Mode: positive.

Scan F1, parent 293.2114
151.1120;100% C10H15O+
293.2117;57% precursor
95.0493;17% C6H7O+
177.1277;12% C12H17O+
71.0860;11% C5H11+
275.2011;11% C18H27O2+ loss of H2O
99.0806;8% C6H11O+
223.1332;7%
163.1120;6% C11H15O+
95.0857;6% C7H11+
67.0547;5% C5H7+
93.0702;5% C7H9+
81.0702;5% C6H9+
81.0339;5% C5H5O+
119.0859;4% C9H11+
149.0961;4% C10H13O+
137.0962;4%
145.1014;4% C11H13+
Best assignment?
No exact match. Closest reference: FA 18:3;O ([M+H]+ 295.2268), shifted by -2.0157 (-H2). That gives C18H28O3 ([M+H]+). The scaffold is a hypothesis. Eluted at 11.4 min.

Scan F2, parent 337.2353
153.0525;100% C6H10NaO3+
125.0210;56% C4H6NaO3+
337.2353;37% precursor
179.0682;29% C8H12NaO3+
81.0702;23% C6H9+
95.0858;22% C7H11+
67.0545;21% C5H7+
69.0703;14% C5H9+
249.1827;12% C14H26NaO2+ loss of C4H8O2
137.0576;10% C6H10NaO2+
83.0859;9% C6H11+
109.1011;9% C8H13+
55.0548;8% C4H7+
193.0836;7% C9H14NaO3+
79.0544;7% C6H7+
93.0701;7% C7H9+
121.1012;6%
319.2250;6% C18H32NaO3+ loss of H2O
What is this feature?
Ion formula C18H34NaO4+; adduct and structure open. This ion alone may not settle the call. Estimated probability 0.96. Eluted at 11.4 min.

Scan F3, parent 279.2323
81.0702;100% C6H9+
279.2322;98% precursor
95.0493;88% C6H7O+
95.0857;87% C7H11+
67.0547;66% C5H7+
149.0236;48%
221.1902;37% C15H25O+ loss of C3H6O
109.1013;35% C8H13+
57.0705;29% C4H9+
69.0704;25% C5H9+
121.1014;23%
71.0860;23% C5H11+
107.0857;22% C8H11+
123.1170;19% C9H15+
135.1169;19% C10H15+
237.2211;19% C16H29O+ loss of C2H2O
109.0651;18% C7H9O+
93.0700;18% C7H9+
What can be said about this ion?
Ion formula C18H31O2+; adduct and structure open. Likely class: Fatty Acyls. Estimated probability 1.00. Eluted at 11.4 min.

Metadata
Acquired on: Q Exactive
Extract: methanol-water 1:1
Method: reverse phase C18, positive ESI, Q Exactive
Material: Tomato
Study: Burger ingredients common human diet
Tags: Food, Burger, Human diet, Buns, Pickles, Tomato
